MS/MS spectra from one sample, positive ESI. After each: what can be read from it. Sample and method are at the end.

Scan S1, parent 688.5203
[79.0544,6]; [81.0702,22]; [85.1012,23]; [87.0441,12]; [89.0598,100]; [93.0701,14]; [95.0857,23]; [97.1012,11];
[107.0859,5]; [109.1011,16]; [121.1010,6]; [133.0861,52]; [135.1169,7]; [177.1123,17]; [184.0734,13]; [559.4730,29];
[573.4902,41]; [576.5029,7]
Peaks explained: 133.0861 C6H13O3+, 95.0857 C7H11+, 89.0598 C4H9O2+, 85.1012 C6H13+. Ion C34H74NO12+, likely [M+NH4]+ of C34H70O12; structure open. Class: Organooxygen compounds. Confidence 0.93. Observed at 5.4 min.
Chance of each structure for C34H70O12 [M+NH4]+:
- 0.50 CCCCCCCCCCCCOCCOCCOCCOCCOCCOCCOCCOCCOCCOCCOCCO
- 0.50 none of these

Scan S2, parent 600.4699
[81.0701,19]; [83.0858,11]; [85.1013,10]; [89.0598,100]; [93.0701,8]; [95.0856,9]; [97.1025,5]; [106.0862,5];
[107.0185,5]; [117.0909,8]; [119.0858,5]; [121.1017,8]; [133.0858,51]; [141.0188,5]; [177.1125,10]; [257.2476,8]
Main product ions: 133.0858 C6H13O3+, 89.0598 C4H9O2+. Ion formula C30H66NO10+; adduct and structure open. Confidence 0.99. Observed at 5.4 min.

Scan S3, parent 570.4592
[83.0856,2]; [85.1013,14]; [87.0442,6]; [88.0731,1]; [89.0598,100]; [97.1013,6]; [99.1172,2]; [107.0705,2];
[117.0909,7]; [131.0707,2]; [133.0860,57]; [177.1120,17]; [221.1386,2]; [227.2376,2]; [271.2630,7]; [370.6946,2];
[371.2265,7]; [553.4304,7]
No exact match. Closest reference: Polidocanol, CCCCCCCCCCCCOCCOCCOCCOCCOCCOCCOCCOCCOCCO ([M+NH4]+ 600.4681), shifted by -30.0106 (-CH2O). So [M+NH4]+ of C29H60O9. The link is tentative. Observed at 5.6 min.

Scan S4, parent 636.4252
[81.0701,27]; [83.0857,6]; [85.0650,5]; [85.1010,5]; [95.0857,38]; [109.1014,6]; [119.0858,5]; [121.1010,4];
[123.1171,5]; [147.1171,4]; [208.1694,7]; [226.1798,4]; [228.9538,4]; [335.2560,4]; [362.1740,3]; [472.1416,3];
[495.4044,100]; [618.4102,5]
Assigned ions: 495.4044 C30H55O5+, 95.0857 C7H11+. Ion formula C32H63NO9P+; adduct and structure open. Class: Glycerophospholipids. Confidence 0.98. Observed at 5.7 min.

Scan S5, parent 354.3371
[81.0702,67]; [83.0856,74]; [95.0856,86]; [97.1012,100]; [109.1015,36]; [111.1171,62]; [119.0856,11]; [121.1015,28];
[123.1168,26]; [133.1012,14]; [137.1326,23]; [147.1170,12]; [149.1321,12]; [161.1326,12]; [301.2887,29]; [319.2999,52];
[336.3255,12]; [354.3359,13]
Fragments: 97.1012 C7H13+, 95.0856 C7H11+, 83.0856 C6H11+, 81.0702 C6H9+. Ion formula C22H44NO2+; adduct and structure open. Confidence 0.96. Observed at 5.7 min.

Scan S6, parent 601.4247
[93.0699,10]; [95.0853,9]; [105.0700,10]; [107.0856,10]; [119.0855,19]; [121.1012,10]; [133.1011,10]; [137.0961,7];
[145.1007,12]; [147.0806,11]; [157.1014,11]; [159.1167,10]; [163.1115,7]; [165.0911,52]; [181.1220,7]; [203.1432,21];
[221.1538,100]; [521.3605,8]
Peaks explained: 221.1538 C14H21O2+, 203.1432 C14H19O+, 165.0911 C10H13O2+, 119.0855 C9H11+. Ion formula C40H57O4+; adduct and structure open. Class: Prenol lipids. Confidence 1.00. Observed at 5.7 min.

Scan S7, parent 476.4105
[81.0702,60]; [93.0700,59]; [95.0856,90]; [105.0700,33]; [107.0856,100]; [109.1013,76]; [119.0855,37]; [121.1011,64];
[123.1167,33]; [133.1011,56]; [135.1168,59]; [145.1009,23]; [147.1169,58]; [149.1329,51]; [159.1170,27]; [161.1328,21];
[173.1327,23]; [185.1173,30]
Main product ions: 135.1168 C10H15+, 121.1011 C9H13+, 109.1013 C8H13+, 107.0856 C8H11+, 95.0856 C7H11+, 81.0702 C6H9+. Ion C30H54NO3+, likely [M+NH4]+ of C30H50O3; structure open. Confidence 0.91. Observed at 5.8 min.

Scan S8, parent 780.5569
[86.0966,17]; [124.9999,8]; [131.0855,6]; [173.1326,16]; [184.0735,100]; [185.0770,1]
Fragments: 184.0735 C5H15NO4P+, 173.1326 C13H17+, 131.0855 C10H11+, 124.9999 C2H6O4P+, 86.0966 C5H12N+. Fragments are those of a phosphatidylcholine. Mass fits PC 36:5, C44H78NO8P, as [M+H]+. Only the total of carbons and double bonds is known. Observed at 5.8 min.

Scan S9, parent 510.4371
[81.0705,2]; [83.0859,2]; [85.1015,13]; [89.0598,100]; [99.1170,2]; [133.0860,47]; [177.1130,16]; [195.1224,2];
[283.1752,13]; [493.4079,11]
Fragment formulas: 493.4079 C27H57O7+, 283.1752 C12H27O7+, 85.1015 C6H13+. Ion C27H60NO7+, likely [M+NH4]+ of C27H56O7; structure open. Class: Organooxygen compounds. Confidence 0.98. Observed at 5.8 min.
Chance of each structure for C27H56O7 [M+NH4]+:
- 0.50 CCCCCCCCCCCCCCCOCCOCCOCCOCCOCCOCCO
- 0.50 none of these

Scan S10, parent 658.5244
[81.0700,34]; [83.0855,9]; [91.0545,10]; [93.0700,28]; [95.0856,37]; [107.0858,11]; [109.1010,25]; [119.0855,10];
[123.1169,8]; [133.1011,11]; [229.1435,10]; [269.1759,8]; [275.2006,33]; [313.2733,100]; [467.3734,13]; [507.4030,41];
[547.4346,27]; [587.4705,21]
Main product ions: 547.4346 C34H59O5+, 313.2733 C19H37O3+, 275.2006 C18H27O2+, 95.0856 C7H11+, 93.0700 C7H9+, 81.0700 C6H9+. Ion C37H72NO8+, likely [M+NH4]+ of C37H68O8; structure open. Confidence 0.99. Observed at 5.8 min.

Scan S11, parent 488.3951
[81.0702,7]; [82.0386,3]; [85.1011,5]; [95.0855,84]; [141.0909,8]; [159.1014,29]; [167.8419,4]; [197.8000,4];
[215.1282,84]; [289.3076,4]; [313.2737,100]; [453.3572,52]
Fragment formulas: 453.3572 C27H49O5+, 313.2737 C19H37O3+, 215.1282 C11H19O4+, 95.0855 C7H11+. Ion formula C27H54NO6+; adduct and structure open. Class: Glycerolipids. Confidence 0.99. Observed at 5.9 min.

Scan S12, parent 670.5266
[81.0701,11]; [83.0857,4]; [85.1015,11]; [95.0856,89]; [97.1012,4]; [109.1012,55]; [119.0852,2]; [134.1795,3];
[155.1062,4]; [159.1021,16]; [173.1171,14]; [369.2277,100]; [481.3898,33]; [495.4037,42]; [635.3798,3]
Fragment formulas: 369.2277 C20H33O6+, 95.0856 C7H11+. Ion C38H72NO8+, likely [M+NH4]+ of C38H68O8; structure open. Confidence 0.99. Observed at 6.4 min.

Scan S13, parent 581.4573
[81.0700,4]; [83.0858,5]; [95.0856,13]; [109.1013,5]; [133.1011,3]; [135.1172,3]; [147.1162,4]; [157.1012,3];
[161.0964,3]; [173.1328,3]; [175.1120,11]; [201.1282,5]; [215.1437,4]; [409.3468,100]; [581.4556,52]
Fragment formulas: 409.3468 C29H45O+, 175.1120 C12H15O+, 95.0856 C7H11+. Ion formula C38H61O4+; adduct and structure open. Class: Steroids and steroid derivatives. Confidence 0.95. Observed at 6.5 min.

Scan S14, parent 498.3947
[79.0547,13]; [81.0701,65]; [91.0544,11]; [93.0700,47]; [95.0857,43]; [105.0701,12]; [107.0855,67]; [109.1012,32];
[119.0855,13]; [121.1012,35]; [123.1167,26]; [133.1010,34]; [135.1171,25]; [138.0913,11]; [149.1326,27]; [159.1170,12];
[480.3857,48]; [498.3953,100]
Assigned ions: 480.3857 C32H50NO2+, 107.0855 C8H11+, 81.0701 C6H9+. Ion formula C32H52NO3+; adduct and structure open. Confidence 0.99. Observed at 6.8 min.

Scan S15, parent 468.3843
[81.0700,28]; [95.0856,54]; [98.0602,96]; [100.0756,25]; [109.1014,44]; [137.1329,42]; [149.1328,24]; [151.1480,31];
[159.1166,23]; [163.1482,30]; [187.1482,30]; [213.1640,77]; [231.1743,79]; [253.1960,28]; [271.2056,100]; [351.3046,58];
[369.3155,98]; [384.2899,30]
Ion formula probably C31H50NO2+. Confidence 0.53. Observed at 6.9 min.

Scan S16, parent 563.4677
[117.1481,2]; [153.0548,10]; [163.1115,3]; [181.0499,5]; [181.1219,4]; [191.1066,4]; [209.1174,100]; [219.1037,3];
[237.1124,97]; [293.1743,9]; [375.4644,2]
Ion formula C35H63O5+; adduct and structure open. Confidence 0.98. Observed at 7.3 min.

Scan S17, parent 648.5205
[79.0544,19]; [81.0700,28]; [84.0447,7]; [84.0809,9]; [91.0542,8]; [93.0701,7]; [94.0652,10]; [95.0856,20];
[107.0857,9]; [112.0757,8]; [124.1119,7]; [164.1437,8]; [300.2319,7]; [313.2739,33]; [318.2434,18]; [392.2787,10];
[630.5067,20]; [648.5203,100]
Fragments: 630.5067 C39H68NO5+, 318.2434 C20H32NO2+, 313.2739 C19H37O3+, 95.0856 C7H11+, 81.0700 C6H9+, 79.0544 C6H7+. Ion formula probably C39H70NO6+. Confidence 0.85. Observed at 7.5 min.

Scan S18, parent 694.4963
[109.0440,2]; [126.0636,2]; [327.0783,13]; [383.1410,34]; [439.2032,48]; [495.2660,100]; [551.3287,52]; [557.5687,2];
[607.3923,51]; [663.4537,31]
No confident match or formula. Observed at 7.5 min.

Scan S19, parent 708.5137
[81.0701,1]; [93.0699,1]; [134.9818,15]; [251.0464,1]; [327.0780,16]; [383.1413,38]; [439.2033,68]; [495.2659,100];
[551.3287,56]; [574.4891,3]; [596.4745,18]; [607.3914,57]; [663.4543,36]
No annotation. Observed at 7.5 min.

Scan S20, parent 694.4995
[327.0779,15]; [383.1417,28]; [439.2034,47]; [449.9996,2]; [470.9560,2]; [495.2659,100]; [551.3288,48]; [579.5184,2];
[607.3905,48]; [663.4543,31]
Not annotated. Observed at 7.6 min.

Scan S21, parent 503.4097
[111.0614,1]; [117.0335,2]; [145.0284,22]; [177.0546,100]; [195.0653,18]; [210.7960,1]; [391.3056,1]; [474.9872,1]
Ion formula C32H55O4+; adduct and structure open. Class: Cinnamic acids and derivatives. Confidence 0.96. Observed at 7.6 min.

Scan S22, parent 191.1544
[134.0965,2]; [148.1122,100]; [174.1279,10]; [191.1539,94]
Main product ions: 174.1279 C12H16N+, 148.1122 C10H14N+. Ion C12H19N2+, likely [M+H]+ of C12H18N2; structure open. Confidence 0.90. Observed at 8.6 min.

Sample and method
Source: Cucumis melo
Acquired on: Q Exactive
Preparation in this study: Melon root extracts analysed by LC-MS/MS on a Q Exactive; root sections start, middle and end sampled 5 days after bacterization.
Study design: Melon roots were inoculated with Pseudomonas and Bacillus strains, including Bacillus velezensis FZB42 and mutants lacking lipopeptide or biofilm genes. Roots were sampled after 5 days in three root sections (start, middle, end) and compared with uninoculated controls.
This injection: time: 5 days; material: root, start section
Data set: bacterized roots
Keywords: Bacterized melon roots
